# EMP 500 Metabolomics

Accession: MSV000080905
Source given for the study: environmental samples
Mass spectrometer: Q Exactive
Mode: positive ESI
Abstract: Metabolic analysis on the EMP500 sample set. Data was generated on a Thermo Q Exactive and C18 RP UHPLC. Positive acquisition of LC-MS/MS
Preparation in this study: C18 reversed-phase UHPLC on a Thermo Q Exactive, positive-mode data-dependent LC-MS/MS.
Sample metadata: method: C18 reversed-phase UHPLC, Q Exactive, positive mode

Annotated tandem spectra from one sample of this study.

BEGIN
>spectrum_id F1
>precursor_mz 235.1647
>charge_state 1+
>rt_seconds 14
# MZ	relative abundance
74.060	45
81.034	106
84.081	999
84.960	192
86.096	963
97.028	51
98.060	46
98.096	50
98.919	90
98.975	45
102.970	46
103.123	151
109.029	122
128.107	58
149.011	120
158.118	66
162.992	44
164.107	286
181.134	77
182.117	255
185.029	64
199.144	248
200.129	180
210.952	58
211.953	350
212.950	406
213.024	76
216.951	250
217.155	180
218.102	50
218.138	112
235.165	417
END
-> C10H23N2O4+; most likely C10H22N2O4 as [M+H]+. No structure assigned. Estimated probability 0.92.
Peak formulas, by exact mass: 74.060 C3H8NO+; 81.034 C5H5O+; 84.081 C5H10N+; 86.096 C5H12N+; 97.028 C5H5O2+; 98.060 C5H8NO+; 98.096 C6H12N+; 103.123 C5H15N2+; 109.029 C6H5O2+; 128.107 C7H14NO+; 158.118 C8H16NO2+; 164.107 C10H14NO+; 181.134 C10H17N2O+; 182.117 C10H16NO2+; 199.144 C10H19N2O2+; 200.129 C10H18NO3+; 217.155 C10H21N2O3+; 218.138 C10H20NO4+; 235.165 precursor
Possible structures for C10H22N2O4 [M+H]+ (probability): 1-(5-aminopentylamino)-3,4,5-trihydroxypentan-2-one, NCCCCCNCC(=O)C(O)C(O)CO, p=0.39; NCCCCCNCC1OC(O)C(O)C1O (in silico), p=0.03; not listed, p=0.58

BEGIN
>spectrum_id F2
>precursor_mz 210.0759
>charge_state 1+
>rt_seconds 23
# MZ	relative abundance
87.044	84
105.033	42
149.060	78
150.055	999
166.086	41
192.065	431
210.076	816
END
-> C10H12NO4+; most likely C10H11NO4 as [M+H]+. No structure assigned. Estimated probability 0.95.
Peak formulas, by exact mass: 87.044 C4H7O2+; 105.033 C7H5O+; 149.060 C9H9O2+; 150.055 C8H8NO2+; 166.086 C9H12NO2+; 192.065 C10H10NO3+; 210.076 precursor

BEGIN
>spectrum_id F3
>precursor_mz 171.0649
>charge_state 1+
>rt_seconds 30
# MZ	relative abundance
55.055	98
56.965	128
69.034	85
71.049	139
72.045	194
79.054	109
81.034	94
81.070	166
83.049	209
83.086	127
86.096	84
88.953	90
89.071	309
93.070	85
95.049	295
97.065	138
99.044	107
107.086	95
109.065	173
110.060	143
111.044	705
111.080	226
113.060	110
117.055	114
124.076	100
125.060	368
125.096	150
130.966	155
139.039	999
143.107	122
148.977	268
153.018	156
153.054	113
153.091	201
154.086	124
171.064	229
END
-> C8H11O4+; most likely C8H10O4 as [M+H]+. No structure assigned. Estimated probability 0.96.
Peak formulas, by exact mass: 55.055 C4H7+; 69.034 C4H5O+; 71.049 C4H7O+; 79.054 C6H7+; 81.034 C5H5O+; 81.070 C6H9+; 83.049 C5H7O+; 83.086 C6H11+; 93.070 C7H9+; 95.049 C6H7O+; 97.065 C6H9O+; 99.044 C5H7O2+; 109.065 C7H9O+; 111.044 C6H7O2+; 113.060 C6H9O2+; 117.055 C5H9O3+; 125.060 C7H9O2+; 139.039 C7H7O3+; 153.054 C8H9O3+; 171.064 precursor

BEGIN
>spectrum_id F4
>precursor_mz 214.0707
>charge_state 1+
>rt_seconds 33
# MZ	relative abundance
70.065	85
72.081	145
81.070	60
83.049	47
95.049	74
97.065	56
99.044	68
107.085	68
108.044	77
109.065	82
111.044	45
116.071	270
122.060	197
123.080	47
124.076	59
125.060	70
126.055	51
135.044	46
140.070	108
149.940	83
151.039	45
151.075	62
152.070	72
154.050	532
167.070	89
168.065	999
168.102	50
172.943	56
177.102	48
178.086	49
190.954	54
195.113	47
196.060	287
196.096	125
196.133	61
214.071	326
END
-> C9H12NO5+; most likely C9H11NO5 as [M+H]+. No structure assigned. Estimated probability 1.00.
Peak formulas, by exact mass: 70.065 C4H8N+; 81.070 C6H9+; 83.049 C5H7O+; 95.049 C6H7O+; 97.065 C6H9O+; 99.044 C5H7O2+; 107.085 C8H11+; 108.044 C6H6NO+; 109.065 C7H9O+; 111.044 C6H7O2+; 116.071 C5H10NO2+; 122.060 C7H8NO+; 123.080 C8H11O+; 124.076 C7H10NO+; 125.060 C7H9O2+; 126.055 C6H8NO2+; 135.044 C8H7O2+; 140.070 C7H10NO2+; 151.039 C8H7O3+; 152.070 C8H10NO2+; 154.050 C7H8NO3+; 168.065 C8H10NO3+; 196.060 C9H10NO4+; 214.071 precursor
Possible structures for C9H11NO5 [M+H]+ (probability): 6-Hydroxydopa, NC(Cc1cc(O)c(O)cc1O)C(=O)O, p=0.14; not listed, p=0.86

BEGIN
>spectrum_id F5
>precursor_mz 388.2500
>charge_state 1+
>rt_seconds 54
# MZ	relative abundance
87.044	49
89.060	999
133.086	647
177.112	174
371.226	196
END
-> Precursor ion composition C20H38NO4S+; no structure assigned.
Peak formulas, by exact mass: 87.044 C4H7O2+; 371.226 C20H35O4S+

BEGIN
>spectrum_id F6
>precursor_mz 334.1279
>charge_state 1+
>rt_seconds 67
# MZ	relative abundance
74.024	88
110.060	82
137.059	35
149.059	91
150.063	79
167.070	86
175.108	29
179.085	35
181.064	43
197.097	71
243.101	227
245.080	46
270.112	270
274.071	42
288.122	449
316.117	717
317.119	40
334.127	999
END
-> C17H20NO6+; most likely C17H19NO6 as [M+H]+. No structure assigned. Estimated probability 0.91.
Peak formulas, by exact mass: 74.024 C2H4NO2+; 110.060 C6H8NO+; 137.059 C8H9O2+; 149.059 C9H9O2+; 167.070 C9H11O3+; 179.085 C14H11+; 181.064 C13H9O+; 197.097 C14H13O+; 243.101 C15H15O3+; 245.080 C14H13O4+; 270.112 C16H16NO3+; 274.071 C14H12NO5+; 288.122 C16H18NO4+; 316.117 C17H18NO5+; 334.127 precursor

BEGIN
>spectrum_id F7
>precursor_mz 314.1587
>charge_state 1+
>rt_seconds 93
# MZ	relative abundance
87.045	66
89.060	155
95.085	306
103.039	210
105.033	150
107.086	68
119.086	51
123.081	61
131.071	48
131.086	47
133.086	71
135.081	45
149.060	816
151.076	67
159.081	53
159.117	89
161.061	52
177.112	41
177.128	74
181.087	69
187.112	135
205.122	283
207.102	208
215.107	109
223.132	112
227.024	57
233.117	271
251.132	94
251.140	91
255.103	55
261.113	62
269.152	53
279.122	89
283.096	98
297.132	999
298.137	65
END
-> C15H24NO6+; most likely C15H20O6 as [M+NH4]+. No structure assigned. Estimated probability 0.90.
Peak formulas, by exact mass: 87.045 C4H7O2+; 89.060 C4H9O2+; 95.085 C7H11+; 103.039 C4H7O3+; 105.033 C7H5O+; 107.086 C8H11+; 119.086 C9H11+; 123.081 C8H11O+; 131.071 C6H11O3+; 131.086 C10H11+; 133.086 C6H13O3+; 135.081 C9H11O+; 149.060 C9H9O2+; 151.076 C9H11O2+; 159.081 C11H11O+; 159.117 C12H15+; 177.112 C8H17O4+; 177.128 C12H17O+; 181.087 C10H13O3+; 187.112 C13H15O+; 205.122 C13H17O2+; 207.102 C12H15O3+; 215.107 C14H15O2+; 223.132 C13H19O3+; 233.117 C14H17O3+; 261.113 C15H17O4+; 279.122 C15H19O5+; 297.132 C15H21O6+

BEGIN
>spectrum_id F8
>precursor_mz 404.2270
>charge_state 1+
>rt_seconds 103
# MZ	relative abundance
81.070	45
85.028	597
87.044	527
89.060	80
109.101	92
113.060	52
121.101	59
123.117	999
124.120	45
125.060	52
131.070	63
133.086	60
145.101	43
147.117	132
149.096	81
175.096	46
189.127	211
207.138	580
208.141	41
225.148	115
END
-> C19H34NO8+; most likely C19H30O8 as [M+NH4]+. No structure assigned. Estimated probability 0.96.
Peak formulas, by exact mass: 81.070 C6H9+; 85.028 C4H5O2+; 87.044 C4H7O2+; 89.060 C4H9O2+; 109.101 C8H13+; 113.060 C6H9O2+; 121.101 C9H13+; 123.117 C9H15+; 125.060 C7H9O2+; 131.070 C6H11O3+; 133.086 C6H13O3+; 145.101 C11H13+; 147.117 C11H15+; 149.096 C10H13O+; 175.096 C8H15O4+; 189.127 C13H17O+; 207.138 C13H19O2+; 225.148 C13H21O3+
Possible structures for C19H30O8 [M+NH4]+ (probability): CC(=O)C=C(O)C1=C(C)CC(OC2OC(CO)C(O)C(O)C2O)CC1(C)C, p=0.23; CC(=O)C=CC12OC1(C)CC(OC1OC(CO)C(O)C(O)C1O)CC2(C)C, p=0.08; Sonchuionoside C, CC(=O)C=CC1=C(C)C(O)C(OC2OC(CO)C(O)C(O)C2O)CC1(C)C, p=0.06; Citroside A, CC(=O)C=C=C1C(C)(C)CC(O)CC1(C)OC1OC(CO)C(O)C(O)C1O, p=0.04; not listed, p=0.59

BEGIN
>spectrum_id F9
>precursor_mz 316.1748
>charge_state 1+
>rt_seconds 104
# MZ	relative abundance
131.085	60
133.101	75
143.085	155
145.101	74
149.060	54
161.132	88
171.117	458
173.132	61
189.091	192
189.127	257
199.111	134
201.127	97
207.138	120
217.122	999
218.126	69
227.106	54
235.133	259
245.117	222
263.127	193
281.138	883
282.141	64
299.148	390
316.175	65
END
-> C15H26NO6+; most likely C15H22O6 as [M+NH4]+. No structure assigned. Estimated probability 0.98.
Peak formulas, by exact mass: 131.085 C10H11+; 133.101 C10H13+; 143.085 C11H11+; 145.101 C11H13+; 149.060 C9H9O2+; 161.132 C12H17+; 171.117 C13H15+; 173.132 C13H17+; 189.091 C12H13O2+; 189.127 C13H17O+; 199.111 C14H15O+; 201.127 C14H17O+; 207.138 C13H19O2+; 217.122 C14H17O2+; 227.106 C15H15O2+; 235.133 C14H19O3+; 245.117 C15H17O3+; 263.127 C15H19O4+; 281.138 C15H21O5+; 299.148 C15H23O6+; 316.175 precursor

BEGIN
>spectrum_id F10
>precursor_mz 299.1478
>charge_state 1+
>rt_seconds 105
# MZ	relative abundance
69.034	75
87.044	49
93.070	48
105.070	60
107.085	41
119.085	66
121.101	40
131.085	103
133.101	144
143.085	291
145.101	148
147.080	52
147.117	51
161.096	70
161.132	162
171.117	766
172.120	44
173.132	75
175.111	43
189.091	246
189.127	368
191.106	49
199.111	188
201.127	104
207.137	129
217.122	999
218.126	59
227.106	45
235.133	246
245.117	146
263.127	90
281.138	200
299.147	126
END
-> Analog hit: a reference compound | CC1C(=O)OC2C1CCC1(C)C(=O)C(=O)C(O)C(C)C21 | [M+H]+ | delta +18.0106 | +H2O. (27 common, 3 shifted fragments) That gives C15H23O6+. Probably water added: a hydrated form, or a less dehydrated ion of the same compound; the site is not known. The formula is firmer than the structure. Possibly an in-source product of F9.
Peak formulas, by exact mass: 69.034 C4H5O+; 87.044 C4H7O2+; 93.070 C7H9+; 105.070 C8H9+; 107.085 C8H11+; 119.085 C9H11+; 121.101 C9H13+; 131.085 C10H11+; 133.101 C10H13+; 143.085 C11H11+; 145.101 C11H13+; 147.080 C10H11O+; 147.117 C11H15+; 161.096 C11H13O+; 161.132 C12H17+; 171.117 C13H15+; 175.111 C12H15O+; 189.091 C12H13O2+; 189.127 C13H17O+; 191.106 C12H15O2+; 199.111 C14H15O+; 207.137 C13H19O2+; 217.122 C14H17O2+; 235.133 C14H19O3+; 245.117 C15H17O3+; 263.127 C15H19O4+; 281.138 C15H21O5+; 299.147 precursor

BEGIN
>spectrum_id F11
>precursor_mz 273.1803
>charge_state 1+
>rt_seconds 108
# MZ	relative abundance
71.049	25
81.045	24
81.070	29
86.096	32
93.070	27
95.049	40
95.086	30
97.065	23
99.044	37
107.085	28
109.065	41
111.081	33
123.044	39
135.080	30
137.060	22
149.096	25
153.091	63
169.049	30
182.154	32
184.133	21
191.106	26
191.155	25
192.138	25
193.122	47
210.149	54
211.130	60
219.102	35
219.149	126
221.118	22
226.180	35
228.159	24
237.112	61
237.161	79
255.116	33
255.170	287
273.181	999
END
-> Best ion formula, uncertain: C13H25N2O4+. Estimated probability 0.71.
Peak formulas, by exact mass: 71.049 C4H7O+; 81.045 C4H5N2+; 81.070 C6H9+; 86.096 C5H12N+; 93.070 C7H9+; 95.049 C6H7O+; 95.086 C7H11+; 97.065 C6H9O+; 99.044 C5H7O2+; 107.085 C8H11+; 109.065 C7H9O+; 111.081 C7H11O+; 123.044 C7H7O2+; 135.080 C9H11O+; 137.060 C8H9O2+; 149.096 C10H13O+; 153.091 C9H13O2+; 182.154 C11H20NO+; 184.133 C10H18NO2+; 191.106 C12H15O2+; 191.155 C12H19N2+; 192.138 C12H18NO+; 193.122 C12H17O2+; 210.149 C12H20NO2+; 219.149 C13H19N2O+; 228.159 C12H22NO3+; 237.161 C13H21N2O2+; 255.170 C13H23N2O3+; 273.181 precursor

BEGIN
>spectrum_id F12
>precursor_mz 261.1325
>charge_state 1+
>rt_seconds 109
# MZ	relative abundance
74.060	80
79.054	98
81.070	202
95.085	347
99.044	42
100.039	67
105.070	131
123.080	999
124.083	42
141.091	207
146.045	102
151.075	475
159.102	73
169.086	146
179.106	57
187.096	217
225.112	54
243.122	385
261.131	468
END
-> C12H21O6+; most likely C12H20O6 as [M+H]+. No structure assigned. Estimated probability 0.81.
Peak formulas, by exact mass: 79.054 C6H7+; 81.070 C6H9+; 95.085 C7H11+; 99.044 C5H7O2+; 105.070 C8H9+; 123.080 C8H11O+; 141.091 C8H13O2+; 151.075 C9H11O2+; 159.102 C8H15O3+; 169.086 C9H13O3+; 179.106 C11H15O2+; 187.096 C9H15O4+; 225.112 C12H17O4+; 243.122 C12H19O5+; 261.131 precursor

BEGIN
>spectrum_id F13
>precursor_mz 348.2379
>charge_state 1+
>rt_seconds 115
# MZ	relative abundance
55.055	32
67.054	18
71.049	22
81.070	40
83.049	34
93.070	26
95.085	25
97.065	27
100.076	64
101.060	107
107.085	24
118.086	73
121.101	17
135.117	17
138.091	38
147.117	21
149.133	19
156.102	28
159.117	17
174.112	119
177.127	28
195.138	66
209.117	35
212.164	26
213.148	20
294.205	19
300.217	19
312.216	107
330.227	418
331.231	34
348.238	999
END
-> C17H34NO6+; most likely C17H33NO6 as [M+H]+. No structure assigned. Class: Fatty Acyls. Estimated probability 0.84.
Peak formulas, by exact mass: 55.055 C4H7+; 67.054 C5H7+; 71.049 C4H7O+; 81.070 C6H9+; 83.049 C5H7O+; 93.070 C7H9+; 95.085 C7H11+; 97.065 C6H9O+; 100.076 C5H10NO+; 101.060 C5H9O2+; 107.085 C8H11+; 118.086 C5H12NO2+; 121.101 C9H13+; 135.117 C10H15+; 138.091 C8H12NO+; 147.117 C11H15+; 149.133 C11H17+; 156.102 C8H14NO2+; 159.117 C12H15+; 174.112 C8H16NO3+; 177.127 C12H17O+; 212.164 C12H22NO2+; 213.148 C12H21O3+; 294.205 C17H28NO3+; 300.217 C16H30NO4+; 312.216 C17H30NO4+; 330.227 C17H32NO5+; 348.238 precursor

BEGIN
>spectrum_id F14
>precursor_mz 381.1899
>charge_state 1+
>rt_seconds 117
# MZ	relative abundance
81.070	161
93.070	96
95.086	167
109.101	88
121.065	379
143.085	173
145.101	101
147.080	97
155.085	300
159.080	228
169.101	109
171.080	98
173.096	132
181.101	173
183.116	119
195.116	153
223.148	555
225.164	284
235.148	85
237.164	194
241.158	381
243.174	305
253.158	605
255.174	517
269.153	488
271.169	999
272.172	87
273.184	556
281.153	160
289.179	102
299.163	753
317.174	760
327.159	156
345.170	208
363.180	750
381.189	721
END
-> C20H29O7+; most likely C20H28O7 as [M+H]+. No structure assigned. Class: Prenol lipids. Estimated probability 0.84.
Peak formulas, by exact mass: 81.070 C6H9+; 93.070 C7H9+; 95.086 C7H11+; 109.101 C8H13+; 121.065 C8H9O+; 143.085 C11H11+; 145.101 C11H13+; 147.080 C10H11O+; 155.085 C12H11+; 159.080 C11H11O+; 169.101 C13H13+; 171.080 C12H11O+; 173.096 C12H13O+; 181.101 C14H13+; 183.116 C14H15+; 195.116 C15H15+; 223.148 C17H19+; 225.164 C17H21+; 235.148 C18H19+; 237.164 C18H21+; 241.158 C17H21O+; 243.174 C17H23O+; 253.158 C18H21O+; 255.174 C18H23O+; 269.153 C18H21O2+; 271.169 C18H23O2+; 273.184 C18H25O2+; 281.153 C19H21O2+; 289.179 C18H25O3+; 299.163 C19H23O3+; 317.174 C19H25O4+; 327.159 C20H23O4+; 345.170 C20H25O5+; 363.180 C20H27O6+; 381.189 precursor

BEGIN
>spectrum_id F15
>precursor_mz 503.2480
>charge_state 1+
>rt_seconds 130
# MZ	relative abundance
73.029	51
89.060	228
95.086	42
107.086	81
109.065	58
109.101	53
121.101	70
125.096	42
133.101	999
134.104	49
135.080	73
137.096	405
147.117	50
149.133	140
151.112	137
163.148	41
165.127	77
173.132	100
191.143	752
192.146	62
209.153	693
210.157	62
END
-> The ion is C24H39O11+. Class: Fatty Acyls. Estimated probability 1.00.
Peak formulas, by exact mass: 73.029 C3H5O2+; 89.060 C4H9O2+; 95.086 C7H11+; 107.086 C8H11+; 109.065 C7H9O+; 109.101 C8H13+; 121.101 C9H13+; 125.096 C8H13O+; 133.101 C10H13+; 135.080 C9H11O+; 137.096 C9H13O+; 147.117 C11H15+; 149.133 C11H17+; 151.112 C10H15O+; 163.148 C12H19+; 165.127 C11H17O+; 173.132 C13H17+; 191.143 C13H19O+; 209.153 C13H21O2+

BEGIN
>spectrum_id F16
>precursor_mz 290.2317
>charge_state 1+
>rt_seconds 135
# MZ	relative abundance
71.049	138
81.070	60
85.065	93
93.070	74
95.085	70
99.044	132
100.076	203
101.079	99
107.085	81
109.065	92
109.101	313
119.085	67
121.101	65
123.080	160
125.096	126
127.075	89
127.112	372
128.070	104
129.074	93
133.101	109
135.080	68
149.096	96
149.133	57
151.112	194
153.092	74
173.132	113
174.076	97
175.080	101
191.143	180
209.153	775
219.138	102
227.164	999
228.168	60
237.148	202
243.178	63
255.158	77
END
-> The ion is C15H32NO4+. Estimated probability 0.96.
Peak formulas, by exact mass: 71.049 C4H7O+; 81.070 C6H9+; 85.065 C5H9O+; 93.070 C7H9+; 95.085 C7H11+; 99.044 C5H7O2+; 107.085 C8H11+; 109.065 C7H9O+; 109.101 C8H13+; 119.085 C9H11+; 121.101 C9H13+; 123.080 C8H11O+; 125.096 C8H13O+; 127.075 C7H11O2+; 127.112 C8H15O+; 133.101 C10H13+; 135.080 C9H11O+; 149.096 C10H13O+; 149.133 C11H17+; 151.112 C10H15O+; 153.092 C9H13O2+; 173.132 C13H17+; 191.143 C13H19O+; 209.153 C13H21O2+; 227.164 C13H23O3+

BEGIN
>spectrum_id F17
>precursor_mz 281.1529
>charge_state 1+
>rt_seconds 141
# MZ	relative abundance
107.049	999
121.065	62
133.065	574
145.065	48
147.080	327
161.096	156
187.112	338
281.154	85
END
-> The ion is C19H21O2+. Estimated probability 0.98.
Peak formulas, by exact mass: 107.049 C7H7O+; 121.065 C8H9O+; 133.065 C9H9O+; 145.065 C10H9O+; 147.080 C10H11O+; 161.096 C11H13O+; 187.112 C13H15O+; 281.154 precursor

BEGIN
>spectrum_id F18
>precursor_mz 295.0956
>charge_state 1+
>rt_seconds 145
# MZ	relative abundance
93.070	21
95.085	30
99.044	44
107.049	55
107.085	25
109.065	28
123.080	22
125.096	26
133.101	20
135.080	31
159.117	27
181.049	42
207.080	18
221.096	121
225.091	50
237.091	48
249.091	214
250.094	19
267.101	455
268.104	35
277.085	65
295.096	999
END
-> The ion is C18H15O4+. Estimated probability 1.00.
Peak formulas, by exact mass: 93.070 C7H9+; 99.044 C5H7O2+; 107.049 C7H7O+; 109.065 C7H9O+; 181.049 C9H9O4+; 207.080 C15H11O+; 221.096 C16H13O+; 225.091 C15H13O2+; 237.091 C16H13O2+; 249.091 C17H13O2+; 267.101 C17H15O3+; 277.085 C18H13O3+; 295.096 precursor
